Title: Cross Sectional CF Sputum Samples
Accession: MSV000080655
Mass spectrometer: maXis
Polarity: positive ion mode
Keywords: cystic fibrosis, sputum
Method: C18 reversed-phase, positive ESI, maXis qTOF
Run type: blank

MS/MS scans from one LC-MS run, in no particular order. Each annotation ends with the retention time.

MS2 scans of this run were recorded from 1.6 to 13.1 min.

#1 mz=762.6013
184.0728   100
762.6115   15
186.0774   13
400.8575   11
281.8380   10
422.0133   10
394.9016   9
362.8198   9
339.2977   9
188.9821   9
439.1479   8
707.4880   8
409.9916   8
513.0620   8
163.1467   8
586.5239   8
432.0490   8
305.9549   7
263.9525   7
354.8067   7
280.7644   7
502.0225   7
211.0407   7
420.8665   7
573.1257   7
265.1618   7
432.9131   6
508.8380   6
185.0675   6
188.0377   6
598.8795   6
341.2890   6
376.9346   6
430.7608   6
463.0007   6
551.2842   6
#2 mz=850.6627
184.0732   100
790.5674   26
185.0727   24
794.6175   24
654.7119   16
848.6495   15
709.5116   14 [C41H74O7P+]
795.6186   14 [C46H86NO7P+•]
97.8581   14
820.4473   13
226.9506   13
262.9232   13
124.9991   13 [C2H6O4P+]
146.9729   13
575.5173   12 [C34H72O4P+]
359.9779   12
386.2037   12
788.5522   12
735.5278   11 [C43H76O7P+]
805.5403   11
559.8683   11
647.5847   11
460.9583   11
477.8714   10
627.8911   10
797.6102   10
807.5049   10
736.5563   10 [C47H77O4P+•]
186.0855   10
683.1114   10
794.8055   10
332.9126   10
559.1865   10
792.1010   10
217.0904   10
542.9377   10
#3 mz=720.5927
184.0719   100
135.0051   13
320.1288   12
340.0014   11
592.1175   11
339.3053   10 [C25H39+]
426.7929   10
551.5021   10 [C35H67O4+]
265.9362   9
185.0707   9
186.0775   9
720.5819   9 [precursor]
312.7838   9
258.8232   8
577.5654   8
339.8585   8
394.9453   8
717.5090   8
372.9009   8
388.6691   8
453.9685   8
244.9765   8
314.7910   7
576.7535   7
427.1749   7
278.8127   6
405.9765   6
352.9483   6
364.0063   6
514.9553   6
486.1905   6
315.9561   6
524.8821   5
463.2705   5
689.5854   5
510.9437   5
#4 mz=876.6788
184.0721   100
874.6824   21
603.5404   14
564.2559   11
186.0810   10
388.7001   10
328.2354   9
690.6344   9
125.0963   9 [C8H13O+]
157.0050   9 [C6H6O3P+]
257.8994   8
265.9229   8
621.5013   8 [C38H70O4P+]
381.1687   8
822.6105   8
816.5771   8
267.9952   8
185.0767   7
337.9989   7
429.1036   7
810.6125   7 [C50H85NO5P+]
477.1849   7
772.3470   7
819.5062   7
124.9985   7
168.0402   7
514.8600   7
602.5334   7
820.6221   7 [C48H87NO7P+]
754.6930   7
260.9380   7
592.8282   7
283.0172   7
605.5529   7
611.5455   7
672.8882   7
#5 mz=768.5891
184.0730   100
135.0049   15
162.0466   9
461.2402   9
97.1064   8
136.1123   8 [C9H14N+]
452.3222   8
390.1675   8
463.8396   8
272.2395   8
306.0767   7
174.9913   7
222.8723   7
390.8983   7
435.1331   7
564.1429   7
195.0071   7
158.1905   7 [C10H24N+]
397.2478   7 [C22H38O4P+]
728.5521   7
124.9963   6
125.0163   6
367.9995   6
710.5115   6 [C40H73NO7P+]
577.5074   6
644.3161   6
185.0755   6
709.5352   6
166.0671   6
730.9849   6
490.9535   6
402.8741   6
557.8243   6
746.5784   6
127.0091   5
265.2493   5
#6 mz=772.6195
184.0724   100
86.0955   15 [C5H12N+]
344.8624   10
343.0644   9
708.0282   9
273.2500   9
404.8866   9
205.1018   9 [C16H13+]
233.1735   9 [C12H25O4+]
366.9087   9
400.8288   9
428.3084   9
342.8766   8
480.9564   8
370.7762   8
206.8954   8
415.2402   8
583.3926   8
536.7244   8
185.0750   8
334.9644   8
190.0188   8
194.9973   8
216.9166   8
226.9433   8
258.9536   8
134.0260   7
107.9599   7
208.9632   7
436.9211   7
521.9471   7
566.9828   7
772.6294   7 [precursor]
336.8334   7
586.9512   7
770.5843   7
#7 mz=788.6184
184.0732   100
605.5461   17
788.6133   16 [precursor]
226.9489   11
233.0275   9
510.8134   9
256.8122   9
309.2187   9 [C15H34O4P+]
76.8884   8
97.0301   8
193.1009   8 [C15H13+]
651.4052   8
269.9419   8
274.8700   7
394.7873   7
606.5634   7 [C42H72NO+]
539.8207   7
542.2297   7
185.0776   7
399.2633   7 [C22H40O4P+]
400.7424   7
786.5167   7
354.9005   7
548.3666   7
145.0824   7
240.8403   6
312.2356   6
330.0319   6
582.7847   6
228.9557   6
386.7628   6
208.9064   6
195.1006   6 [C11H15O3+]
728.6329   6
482.0876   6
562.7181   6
#8 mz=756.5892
184.0728   100
339.2886   28 [C21H39O3+]
337.2812   18
418.3234   15
185.0794   14
551.5365   13 [C36H71O3+]
127.1503   12
735.5228   12
121.1022   12 [C9H13+]
183.2088   12
712.5439   12 [C41H77O7P+•]
419.3143   11 [C26H43O4+]
337.2609   11 [C20H35NO3+•]
463.2148   11
597.8002   11
494.6826   10
752.5762   10
379.0257   10
615.5757   10
169.7947   10
337.2749   10 [C21H37O3+]
152.8950   9
489.3032   9
364.9626   9
434.0887   9
711.5520   9
164.0087   9
86.0975   9 [C5H12N+]
174.1114   9 [C8H16NO3+]
341.2940   9
619.6794   9
366.3196   8
432.6899   8
591.5999   8
281.1277   8
393.2956   8

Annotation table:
1 (762.6013): PC 34:0, C42H84NO8P, [M+H]+; phosphatidylcholine by its class-specific fragments. Sum composition; the individual chains are not resolved. Elutes at 7.7 min.
2 (850.6627): Lipid: PC O-42:5 (C50H92NO7P, [M+H]+). Elutes at 7.7 min.
3 (720.5927): ether phosphatidylcholine; PC O-32:0; C40H82NO7P; [M+H]+. Elutes at 7.8 min.
4 (876.6788): ether phosphatidylcholine; PC O-44:6; C52H94NO7P; [M+H]+. Sum composition; the individual chains are not resolved. Elutes at 8.7 min.
5 (768.5891): [M+H]+ of PC O-36:4, C44H82NO7P (rule-based lipid annotation). Sum composition; the individual chains are not resolved. Elutes at 7.3 min.
6 (772.6195): Level 3: PC O-36:2 | C44H86NO7P | [M+H]+. Elutes at 11.2 min.
7 (788.6184): Fragments are those of a phosphatidylcholine. Mass fits PC 36:1, C44H86NO8P, as [M+H]+. Only the total of carbons and double bonds is known. Elutes at 10.6 min.
8 (756.5892): Best ion formula, uncertain: C43H83NO7P+. Class: Glycerophospholipids. Elutes at 8.4 min.
